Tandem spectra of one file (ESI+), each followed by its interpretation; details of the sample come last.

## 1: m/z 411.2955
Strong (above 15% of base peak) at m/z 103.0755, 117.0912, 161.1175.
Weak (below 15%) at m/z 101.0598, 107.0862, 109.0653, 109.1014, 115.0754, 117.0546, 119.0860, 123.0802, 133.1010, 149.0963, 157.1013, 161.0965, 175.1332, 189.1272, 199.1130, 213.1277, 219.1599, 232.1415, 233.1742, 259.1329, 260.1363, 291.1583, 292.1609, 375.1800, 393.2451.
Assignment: Likely formula C20H42O8 ([M+H]+, ion C20H43O8+). Estimated probability 0.94. Observed at 6.4 min.
Annotated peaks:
  175.1332: C9H19O3+
  161.1175: C8H17O3+
  117.0912: C6H13O2+
  115.0754: C6H11O2+
  103.0755: C5H11O2+
  101.0598: C5H9O2+

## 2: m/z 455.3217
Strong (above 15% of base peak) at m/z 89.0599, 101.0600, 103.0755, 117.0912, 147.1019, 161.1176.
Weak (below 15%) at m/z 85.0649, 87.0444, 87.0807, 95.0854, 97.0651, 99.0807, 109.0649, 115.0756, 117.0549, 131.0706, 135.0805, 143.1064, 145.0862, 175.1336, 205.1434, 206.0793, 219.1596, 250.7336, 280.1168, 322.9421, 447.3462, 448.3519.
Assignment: Likely formula C22H46O9 ([M+H]+, ion C22H47O9+). Class: Organooxygen compounds. Estimated probability 0.97. Observed at 6.4 min.
Candidates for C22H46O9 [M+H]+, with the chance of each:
  0.06 OCCCOCCCOCCCOCCCOCCCOCCCOCCOCCO (in silico)
  0.05 CC(CO)OCC(C)OCC(C)OCC(C)OCC(C)OCC(C)OCCOCCO (in silico)
  0.89 not listed
Annotated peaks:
  205.1434: C10H21O4+
  175.1336: C9H19O3+
  161.1176: C8H17O3+
  147.1019: C7H15O3+
  117.0912: C6H13O2+
  115.0756: C6H11O2+
  103.0755: C5H11O2+
  101.0600: C5H9O2+
  89.0599: C4H9O2+
  87.0444: C4H7O2+

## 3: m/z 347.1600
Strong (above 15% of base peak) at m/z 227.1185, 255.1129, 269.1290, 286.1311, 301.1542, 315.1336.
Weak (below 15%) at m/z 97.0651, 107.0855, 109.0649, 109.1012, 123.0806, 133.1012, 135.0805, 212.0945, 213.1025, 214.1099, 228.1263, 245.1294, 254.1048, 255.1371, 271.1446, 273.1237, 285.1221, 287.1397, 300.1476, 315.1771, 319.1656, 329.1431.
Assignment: Best ion formula, uncertain: C18H23N2O5+. Estimated probability 0.77. Observed at 6.4 min.
Annotated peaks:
  319.1656: C17H23N2O4+ (loss of CO)
  315.1336: C17H19N2O4+ (loss of CH4O)
  301.1542: C17H21N2O3+ (loss of CH2O2)
  287.1397: C16H19N2O3+ (loss of C2H4O2)
  286.1311: C16H18N2O3+•
  273.1237: C15H17N2O3+ (loss of C3H6O2)
  271.1446: C16H19N2O2+ (loss of C2H4O3)
  269.1290: C16H17N2O2+ (loss of C2H6O3)
  255.1129: C15H15N2O2+ (loss of C3H8O3)
  254.1048: C15H14N2O2+•
  245.1294: C14H17N2O2+
  227.1185: C14H15N2O+
  213.1025: C13H13N2O+
  135.0805: C9H11O+
  123.0806: C8H11O+
  109.1012: C8H13+
  107.0855: C8H11+
  97.0651: C6H9O+

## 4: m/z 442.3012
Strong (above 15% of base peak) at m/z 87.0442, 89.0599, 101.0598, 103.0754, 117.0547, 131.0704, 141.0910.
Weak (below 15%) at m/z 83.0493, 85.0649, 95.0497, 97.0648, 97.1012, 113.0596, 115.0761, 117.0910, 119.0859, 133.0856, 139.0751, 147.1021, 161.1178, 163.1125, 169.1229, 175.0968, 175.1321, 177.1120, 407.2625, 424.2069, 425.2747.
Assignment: Likely formula C20H40O9 ([M+NH4]+, ion C20H44NO9+). Estimated probability 0.92. Observed at 6.6 min.
Annotated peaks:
  141.0910: C8H13O2+
  133.0856: C6H13O3+
  131.0704: C6H11O3+
  117.0910: C6H13O2+
  117.0547: C5H9O3+
  115.0761: C6H11O2+
  103.0754: C5H11O2+
  101.0598: C5H9O2+
  89.0599: C4H9O2+
  87.0442: C4H7O2+

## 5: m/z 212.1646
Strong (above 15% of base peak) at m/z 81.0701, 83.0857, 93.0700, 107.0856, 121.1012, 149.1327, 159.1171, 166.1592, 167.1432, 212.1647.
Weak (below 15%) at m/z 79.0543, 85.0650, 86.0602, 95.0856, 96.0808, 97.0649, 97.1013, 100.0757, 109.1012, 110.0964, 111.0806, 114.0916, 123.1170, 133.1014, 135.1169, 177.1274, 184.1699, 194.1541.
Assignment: Ion formula C12H22NO2+; adduct and structure open. Estimated probability 1.00. Observed at 6.6 min.
Annotated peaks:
  212.1647: C12H22NO2+ precursor
  194.1541: C12H20NO+ (loss of H2O)
  184.1699: C11H22NO+ (loss of CO)
  177.1274: C12H17O+ (loss of H2O + NH3)
  167.1432: C11H19O+ (loss of CH3NO)
  166.1592: C11H20N+ (loss of CH2O2)
  159.1171: C12H15+ (loss of 2 H2O + NH3)
  149.1327: C11H17+ (loss of CH5NO2)
  135.1169: C10H15+ (loss of C2H7NO2)
  133.1014: C10H13+ (loss of C2H9NO2)
  123.1170: C9H15+ (loss of C3H7NO2)
  121.1012: C9H13+ (loss of C3H9NO2)
  114.0916: C6H12NO+ (loss of C6H10O)
  111.0806: C7H11O+
  110.0964: C7H12N+
  109.1012: C8H13+
  107.0856: C8H11+
  100.0757: C5H10NO+
  97.1013: C7H13+
  97.0649: C6H9O+
  96.0808: C6H10N+
  95.0856: C7H11+
  93.0700: C7H9+
  86.0602: C4H8NO+
  85.0650: C5H9O+
  83.0857: C6H11+
  81.0701: C6H9+
  79.0543: C6H7+

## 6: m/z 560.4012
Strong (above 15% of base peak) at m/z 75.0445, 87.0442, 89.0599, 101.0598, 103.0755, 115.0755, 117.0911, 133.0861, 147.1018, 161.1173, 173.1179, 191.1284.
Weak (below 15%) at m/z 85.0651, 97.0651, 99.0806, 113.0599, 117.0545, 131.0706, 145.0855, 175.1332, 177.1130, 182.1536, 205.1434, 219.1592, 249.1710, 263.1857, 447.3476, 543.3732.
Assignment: Likely formula C26H54O11 ([M+NH4]+, ion C26H58NO11+). Class: Organooxygen compounds. Estimated probability 0.95. Observed at 6.7 min.
Annotated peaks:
  249.1710: C12H25O5+
  219.1592: C11H23O4+
  205.1434: C10H21O4+
  191.1284: C9H19O4+
  182.1536: C11H20NO+
  173.1179: C9H17O3+
  161.1173: C8H17O3+
  147.1018: C7H15O3+
  133.0861: C6H13O3+
  117.0911: C6H13O2+
  117.0545: C5H9O3+
  115.0755: C6H11O2+
  103.0755: C5H11O2+
  101.0598: C5H9O2+
  97.0651: C6H9O+
  89.0599: C4H9O2+
  87.0442: C4H7O2+
  85.0651: C5H9O+
  75.0445: C3H7O2+

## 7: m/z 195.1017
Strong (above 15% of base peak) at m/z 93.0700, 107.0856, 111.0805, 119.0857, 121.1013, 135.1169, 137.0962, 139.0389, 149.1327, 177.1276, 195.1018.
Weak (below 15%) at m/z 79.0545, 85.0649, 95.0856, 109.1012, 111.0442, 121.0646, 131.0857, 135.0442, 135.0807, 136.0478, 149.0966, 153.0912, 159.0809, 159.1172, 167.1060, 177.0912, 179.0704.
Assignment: Likely formula C11H14O3 ([M+H]+, ion C11H15O3+). Estimated probability 0.93. Observed at 6.7 min.
Annotated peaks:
  195.1018: C11H15O3+ precursor
  179.0704: C10H11O3+ (loss of CH4)
  177.0912: C11H13O2+ (loss of H2O)
  167.1060: C10H15O2+ (loss of CO)
  153.0912: C9H13O2+ (loss of C2H2O)
  149.0966: C10H13O+ (loss of CH2O2)
  139.0389: C7H7O3+ (loss of C4H8)
  137.0962: C9H13O+ (loss of C2H2O2)
  135.0807: C9H11O+ (loss of C2H4O2)
  135.0442: C8H7O2+ (loss of C3H8O)
  131.0857: C10H11+ (loss of CH2O2 + H2O)
  121.1013: C9H13+ (loss of C2H2O3)
  121.0646: C8H9O+ (loss of C3H6O2)
  119.0857: C9H11+ (loss of C2H4O3)
  111.0805: C7H11O+ (loss of C4H4O2)
  111.0442: C6H7O2+ (loss of C5H8O)
  109.1012: C8H13+ (loss of C3H2O3)
  107.0856: C8H11+ (loss of C3H4O3)
  95.0856: C7H11+
  93.0700: C7H9+
  85.0649: C5H9O+
  79.0545: C6H7+

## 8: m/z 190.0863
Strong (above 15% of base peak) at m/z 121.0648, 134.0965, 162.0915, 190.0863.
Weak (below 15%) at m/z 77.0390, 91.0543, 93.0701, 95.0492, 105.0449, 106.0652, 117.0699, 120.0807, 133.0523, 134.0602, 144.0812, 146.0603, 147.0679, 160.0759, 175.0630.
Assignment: Ion formula C11H12NO2+; adduct and structure open. Estimated probability 1.00. Observed at 6.7 min.
Annotated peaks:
  190.0863: C11H12NO2+ precursor
  162.0915: C10H12NO+ (loss of CO)
  147.0679: C9H9NO+•
  134.0965: C9H12N+ (loss of C2O2)
  121.0648: C8H9O+ (loss of C3H3NO)
  95.0492: C6H7O+ (loss of C5H5NO)
  91.0543: C7H7+ (loss of C4H5NO2)

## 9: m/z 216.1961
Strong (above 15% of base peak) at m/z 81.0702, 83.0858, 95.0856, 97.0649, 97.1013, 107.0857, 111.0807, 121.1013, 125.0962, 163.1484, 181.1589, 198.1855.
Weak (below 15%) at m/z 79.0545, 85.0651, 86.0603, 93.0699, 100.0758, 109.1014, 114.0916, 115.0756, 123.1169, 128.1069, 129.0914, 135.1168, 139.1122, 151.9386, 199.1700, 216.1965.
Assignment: Ion formula C12H26NO2+; adduct and structure open. Estimated probability 1.00. Observed at 6.8 min.
Annotated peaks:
  216.1965: C12H26NO2+ precursor
  199.1700: C12H23O2+ (loss of NH3)
  198.1855: C12H24NO+ (loss of H2O)
  181.1589: C12H21O+ (loss of H2O + NH3)
  163.1484: C12H19+ (loss of 2 H2O + NH3)
  139.1122: C9H15O+ (loss of C3H11NO)
  135.1168: C10H15+ (loss of C2H11NO2)
  123.1169: C9H15+ (loss of C3H11NO2)
  121.1013: C9H13+ (loss of C3H13NO2)
  115.0756: C6H11O2+
  114.0916: C6H12NO+
  111.0807: C7H11O+
  109.1014: C8H13+
  107.0857: C8H11+
  100.0758: C5H10NO+
  97.1013: C7H13+
  97.0649: C6H9O+
  95.0856: C7H11+
  93.0699: C7H9+
  85.0651: C5H9O+
  83.0858: C6H11+
  81.0702: C6H9+
  79.0545: C6H7+

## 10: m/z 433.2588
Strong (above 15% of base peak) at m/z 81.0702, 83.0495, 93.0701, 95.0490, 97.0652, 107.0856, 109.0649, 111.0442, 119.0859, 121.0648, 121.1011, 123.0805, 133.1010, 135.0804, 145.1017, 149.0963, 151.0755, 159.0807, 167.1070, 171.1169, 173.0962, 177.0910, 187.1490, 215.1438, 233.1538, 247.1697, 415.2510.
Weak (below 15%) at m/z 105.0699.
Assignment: Ion formula C25H37O6+; adduct and structure open. Estimated probability 1.00. Observed at 6.8 min.
Annotated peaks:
  247.1697: C16H23O2+
  233.1538: C15H21O2+
  215.1438: C15H19O+
  187.1490: C14H19+
  177.0910: C11H13O2+
  173.0962: C12H13O+
  171.1169: C13H15+
  167.1070: C10H15O2+
  159.0807: C11H11O+
  151.0755: C9H11O2+
  149.0963: C10H13O+
  145.1017: C11H13+
  135.0804: C9H11O+
  133.1010: C10H13+
  123.0805: C8H11O+
  121.1011: C9H13+
  121.0648: C8H9O+
  119.0859: C9H11+
  111.0442: C6H7O2+
  109.0649: C7H9O+
  107.0856: C8H11+
  105.0699: C8H9+
  97.0652: C6H9O+
  95.0490: C6H7O+
  93.0701: C7H9+
  83.0495: C5H7O+
  81.0702: C6H9+

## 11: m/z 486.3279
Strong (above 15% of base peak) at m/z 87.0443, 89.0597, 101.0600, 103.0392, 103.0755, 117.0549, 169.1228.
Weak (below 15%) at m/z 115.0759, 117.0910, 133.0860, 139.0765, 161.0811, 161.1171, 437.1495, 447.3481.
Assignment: Likely formula C22H44O10 ([M+NH4]+, ion C22H48NO10+). Class: Carboxylic acids and derivatives. Estimated probability 0.95. Observed at 6.8 min.
Annotated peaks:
  169.1228: C10H17O2+
  161.1171: C8H17O3+
  161.0811: C7H13O4+
  139.0765: C8H11O2+
  133.0860: C6H13O3+
  117.0910: C6H13O2+
  117.0549: C5H9O3+
  115.0759: C6H11O2+
  103.0755: C5H11O2+
  103.0392: C4H7O3+
  101.0600: C5H9O2+
  89.0597: C4H9O2+
  87.0443: C4H7O2+

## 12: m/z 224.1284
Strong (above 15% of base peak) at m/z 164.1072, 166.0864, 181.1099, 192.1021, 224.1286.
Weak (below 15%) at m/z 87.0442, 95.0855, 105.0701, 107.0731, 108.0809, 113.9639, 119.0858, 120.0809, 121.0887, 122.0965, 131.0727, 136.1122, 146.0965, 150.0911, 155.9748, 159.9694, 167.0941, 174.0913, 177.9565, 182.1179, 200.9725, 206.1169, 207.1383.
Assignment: Ion formula C12H18NO3+; adduct and structure open. Estimated probability 1.00. Observed at 6.8 min.
Annotated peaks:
  224.1286: C12H18NO3+ precursor
  192.1021: C11H14NO2+ (loss of CH4O)
  181.1099: C10H15NO2+•
  166.0864: C9H12NO2+ (loss of C3H6O)
  164.1072: C10H14NO+ (loss of C2H4O2)
  150.0911: C9H12NO+ (loss of C3H6O2)
  146.0965: C10H12N+ (loss of C2H6O3)
  136.1122: C9H14N+ (loss of C3H4O3)
  122.0965: C8H12N+

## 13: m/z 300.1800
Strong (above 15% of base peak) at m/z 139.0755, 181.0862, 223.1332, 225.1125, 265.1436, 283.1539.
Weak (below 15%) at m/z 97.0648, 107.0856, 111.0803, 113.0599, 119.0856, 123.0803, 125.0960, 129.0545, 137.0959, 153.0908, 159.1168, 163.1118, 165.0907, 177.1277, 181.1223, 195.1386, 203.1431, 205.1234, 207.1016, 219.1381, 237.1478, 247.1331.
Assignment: Likely formula C15H22O5 ([M+NH4]+, ion C15H26NO5+). Estimated probability 0.98. Observed at 6.8 min.
Annotated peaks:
  283.1539: C15H23O5+ (loss of NH3)
  265.1436: C15H21O4+ (loss of H2O + NH3)
  247.1331: C15H19O3+ (loss of 2 H2O + NH3)
  237.1478: C14H21O3+ (loss of CH5NO2)
  225.1125: C12H17O4+ (loss of C3H9NO)
  223.1332: C13H19O3+ (loss of C2H7NO2)
  219.1381: C14H19O2+ (loss of CH7NO3)
  207.1016: C12H15O3+ (loss of C3H11NO2)
  205.1234: C13H17O2+ (loss of C2H9NO3)
  203.1431: C14H19O+ (loss of CH7NO4)
  195.1386: C12H19O2+
  181.1223: C11H17O2+
  181.0862: C10H13O3+
  177.1277: C12H17O+
  165.0907: C10H13O2+
  163.1118: C11H15O+
  159.1168: C12H15+
  153.0908: C9H13O2+
  139.0755: C8H11O2+
  125.0960: C8H13O+
  123.0803: C8H11O+
  119.0856: C9H11+
  113.0599: C6H9O2+
  111.0803: C7H11O+
  107.0856: C8H11+
  97.0648: C6H9O+

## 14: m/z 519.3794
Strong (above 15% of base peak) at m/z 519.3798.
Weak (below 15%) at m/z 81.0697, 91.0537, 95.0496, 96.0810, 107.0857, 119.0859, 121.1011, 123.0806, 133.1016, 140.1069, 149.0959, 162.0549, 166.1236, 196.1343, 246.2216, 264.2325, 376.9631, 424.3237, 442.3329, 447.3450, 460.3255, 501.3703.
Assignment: Ion formula C30H51N2O5+; adduct and structure open. Estimated probability 1.00. Observed at 6.9 min.
Annotated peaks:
  519.3798: C30H51N2O5+ precursor
  501.3703: C30H49N2O4+ (loss of H2O)
  442.3329: C28H44NO3+ (loss of C2H7NO2)
  264.2325: C17H30NO+
  246.2216: C17H28N+
  196.1343: C11H18NO2+
  166.1236: C10H16NO+
  162.0549: C9H8NO2+
  149.0959: C10H13O+
  140.1069: C8H14NO+
  133.1016: C10H13+
  123.0806: C8H11O+
  121.1011: C9H13+
  119.0859: C9H11+
  107.0857: C8H11+
  96.0810: C6H10N+
  95.0496: C6H7O+
  91.0537: C7H7+

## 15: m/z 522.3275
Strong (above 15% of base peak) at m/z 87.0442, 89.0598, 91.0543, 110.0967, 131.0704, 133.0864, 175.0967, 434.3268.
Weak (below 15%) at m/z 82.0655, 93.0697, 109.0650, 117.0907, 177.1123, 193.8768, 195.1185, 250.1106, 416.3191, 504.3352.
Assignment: Ion formula C25H48NO10+; adduct and structure open. Class: Benzene and substituted derivatives. Estimated probability 1.00. Observed at 6.9 min.
Annotated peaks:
  177.1123: C8H17O4+
  175.0967: C8H15O4+
  133.0864: C6H13O3+
  131.0704: C6H11O3+
  109.0650: C7H9O+
  93.0697: C7H9+
  91.0543: C7H7+
  89.0598: C4H9O2+
  87.0442: C4H7O2+

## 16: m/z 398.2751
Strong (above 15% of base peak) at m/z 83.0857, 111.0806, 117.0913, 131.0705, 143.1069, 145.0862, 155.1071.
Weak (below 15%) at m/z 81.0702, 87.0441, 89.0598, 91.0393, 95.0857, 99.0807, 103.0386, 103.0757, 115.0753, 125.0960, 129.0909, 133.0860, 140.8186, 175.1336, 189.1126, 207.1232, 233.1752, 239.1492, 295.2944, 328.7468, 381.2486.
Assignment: Likely formula C18H36O8 ([M+NH4]+, ion C18H40NO8+). Estimated probability 0.97. Observed at 6.9 min.
Annotated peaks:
  239.1492: C10H23O6+
  175.1336: C9H19O3+
  155.1071: C9H15O2+
  145.0862: C7H13O3+
  143.1069: C8H15O2+
  133.0860: C6H13O3+
  131.0705: C6H11O3+
  117.0913: C6H13O2+
  111.0806: C7H11O+
  89.0598: C4H9O2+
  87.0441: C4H7O2+
  83.0857: C6H11+

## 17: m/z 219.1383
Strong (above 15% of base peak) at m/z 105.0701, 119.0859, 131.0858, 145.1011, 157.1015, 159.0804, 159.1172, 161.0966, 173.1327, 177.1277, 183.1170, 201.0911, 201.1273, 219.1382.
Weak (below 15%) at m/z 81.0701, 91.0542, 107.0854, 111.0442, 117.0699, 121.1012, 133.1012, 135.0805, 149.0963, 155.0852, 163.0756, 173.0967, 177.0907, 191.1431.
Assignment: Ion formula C14H19O2+; adduct and structure open. Estimated probability 1.00. Observed at 7.0 min.
Annotated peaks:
  219.1382: C14H19O2+ precursor
  201.1273: C14H17O+ (loss of H2O)
  191.1431: C13H19O+ (loss of CO)
  183.1170: C14H15+ (loss of 2 H2O)
  177.1277: C12H17O+ (loss of C2H2O)
  177.0907: C11H13O2+ (loss of C3H6)
  173.1327: C13H17+ (loss of CH2O2)
  173.0967: C12H13O+ (loss of C2H6O)
  163.0756: C10H11O2+ (loss of C4H8)
  161.0966: C11H13O+ (loss of C3H6O)
  159.1172: C12H15+ (loss of C2H4O2)
  159.0804: C11H11O+ (loss of C3H8O)
  157.1015: C12H13+ (loss of C2H6O2)
  155.0852: C12H11+ (loss of C2H8O2)
  149.0963: C10H13O+ (loss of C4H6O)
  145.1011: C11H13+ (loss of C3H6O2)
  135.0805: C9H11O+ (loss of C5H8O)
  133.1012: C10H13+ (loss of C4H6O2)
  131.0858: C10H11+ (loss of C4H8O2)
  121.1012: C9H13+ (loss of C5H6O2)
  119.0859: C9H11+
  117.0699: C9H9+
  111.0442: C6H7O2+
  107.0854: C8H11+
  105.0701: C8H9+
  91.0542: C7H7+
  81.0701: C6H9+

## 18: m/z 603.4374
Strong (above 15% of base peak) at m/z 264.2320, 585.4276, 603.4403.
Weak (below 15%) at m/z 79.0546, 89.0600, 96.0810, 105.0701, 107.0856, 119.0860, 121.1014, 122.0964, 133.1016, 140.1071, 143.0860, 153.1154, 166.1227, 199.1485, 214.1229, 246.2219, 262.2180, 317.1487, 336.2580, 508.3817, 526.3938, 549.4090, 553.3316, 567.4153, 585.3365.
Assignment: Ion formula C35H59N2O6+; adduct and structure open. Estimated probability 0.98. Observed at 7.0 min.
Annotated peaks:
  603.4403: C35H59N2O6+ precursor
  585.4276: C35H57N2O5+ (loss of H2O)
  567.4153: C35H55N2O4+ (loss of 2 H2O)
  317.1487: C17H21N2O4+
  264.2320: C17H30NO+
  246.2219: C17H28N+
  214.1229: C14H16NO+
  140.1071: C8H14NO+
  119.0860: C9H11+
  105.0701: C8H9+
  96.0810: C6H10N+

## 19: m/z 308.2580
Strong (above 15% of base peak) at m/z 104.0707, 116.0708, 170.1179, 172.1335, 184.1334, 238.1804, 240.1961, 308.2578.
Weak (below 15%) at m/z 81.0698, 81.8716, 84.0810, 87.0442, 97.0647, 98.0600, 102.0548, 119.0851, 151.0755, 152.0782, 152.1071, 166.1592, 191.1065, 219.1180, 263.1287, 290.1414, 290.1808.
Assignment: Ion formula C19H34NO2+; adduct and structure open. Estimated probability 1.00. Observed at 7.0 min.
Annotated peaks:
  308.2578: C19H34NO2+ precursor
  240.1961: C14H26NO2+ (loss of C5H8)
  238.1804: C14H24NO2+ (loss of C5H10)
  184.1334: C10H18NO2+
  172.1335: C9H18NO2+
  170.1179: C9H16NO2+
  151.0755: C9H11O2+
  116.0708: C5H10NO2+
  104.0707: C4H10NO2+
  102.0548: C4H8NO2+
  98.0600: C5H8NO+
  87.0442: C4H7O2+

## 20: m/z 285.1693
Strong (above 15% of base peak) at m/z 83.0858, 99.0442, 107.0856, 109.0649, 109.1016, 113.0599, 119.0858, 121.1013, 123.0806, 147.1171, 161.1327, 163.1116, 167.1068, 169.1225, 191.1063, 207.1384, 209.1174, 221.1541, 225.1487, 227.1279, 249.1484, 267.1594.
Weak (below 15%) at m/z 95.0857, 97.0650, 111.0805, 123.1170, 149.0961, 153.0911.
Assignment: Ion formula C15H25O5+; adduct and structure open. Estimated probability 1.00. Observed at 7.1 min.
Annotated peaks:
  267.1594: C15H23O4+ (loss of H2O)
  249.1484: C15H21O3+ (loss of 2 H2O)
  227.1279: C12H19O4+ (loss of C3H6O)
  225.1487: C13H21O3+ (loss of C2H4O2)
  221.1541: C14H21O2+ (loss of CH2O2 + H2O)
  209.1174: C12H17O3+ (loss of C3H8O2)
  207.1384: C13H19O2+ (loss of C2H6O3)
  191.1063: C12H15O2+ (loss of C3H10O3)
  169.1225: C10H17O2+
  167.1068: C10H15O2+
  163.1116: C11H15O+
  161.1327: C12H17+
  153.0911: C9H13O2+
  149.0961: C10H13O+
  147.1171: C11H15+
  123.1170: C9H15+
  123.0806: C8H11O+
  121.1013: C9H13+
  119.0858: C9H11+
  113.0599: C6H9O2+
  111.0805: C7H11O+
  109.1016: C8H13+
  109.0649: C7H9O+
  107.0856: C8H11+
  99.0442: C5H7O2+
  97.0650: C6H9O+
  95.0857: C7H11+
  83.0858: C6H11+

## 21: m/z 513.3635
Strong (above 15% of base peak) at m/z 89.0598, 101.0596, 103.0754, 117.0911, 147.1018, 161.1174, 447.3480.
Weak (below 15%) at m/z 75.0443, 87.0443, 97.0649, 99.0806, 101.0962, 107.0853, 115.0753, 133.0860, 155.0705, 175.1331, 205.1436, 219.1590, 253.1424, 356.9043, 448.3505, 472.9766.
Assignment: Likely formula C25H52O10 ([M+H]+, ion C25H53O10+). Estimated probability 0.95. Observed at 7.1 min.
Annotated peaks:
  205.1436: C10H21O4+
  175.1331: C9H19O3+
  161.1174: C8H17O3+
  147.1018: C7H15O3+
  117.0911: C6H13O2+
  115.0753: C6H11O2+
  103.0754: C5H11O2+
  101.0962: C6H13O+
  101.0596: C5H9O2+
  89.0598: C4H9O2+

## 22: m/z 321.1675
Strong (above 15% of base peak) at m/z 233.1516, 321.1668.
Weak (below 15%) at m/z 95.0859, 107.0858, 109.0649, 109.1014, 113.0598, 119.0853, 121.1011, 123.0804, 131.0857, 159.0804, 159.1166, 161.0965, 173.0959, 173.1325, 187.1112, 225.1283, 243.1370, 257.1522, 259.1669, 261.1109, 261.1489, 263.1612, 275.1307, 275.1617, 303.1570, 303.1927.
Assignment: Likely formula C16H26O5 ([M+Na]+, ion C16H26NaO5+). Estimated probability 0.95. Observed at 7.2 min.
Candidates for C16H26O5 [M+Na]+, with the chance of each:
  0.13 CC1CCC2(C)C(C)C(O)OC3OC4(C)CCC1C32OO4
  0.07 CC1CCC2C(C)C(O)OC3OC4(C)CCC1C32COO4
  0.03 CC1CCC2C(C)C(O)OC3OC4(C)CCCC1C32OO4
  0.77 not listed
Annotated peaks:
  321.1668: C16H26NaO5+ precursor
  303.1570: C16H24NaO4+ (loss of H2O)
  275.1617: C15H24NaO3+ (loss of CH2O2)
  259.1669: C15H24NaO2+ (loss of CH2O3)
  233.1516: C13H22NaO2+ (loss of C3H4O3)
  173.0959: C12H13O+
  123.0804: C8H11O+
  109.1014: C8H13+
  109.0649: C7H9O+

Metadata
Sample origin: Pseudo-nitzschia delicatissima
Acquired on: Q-Exactive
Extract: filtered (DOM)
Material: culture dissolved organic matter
Study: Pseudonitzschia Metabolomes
MassIVE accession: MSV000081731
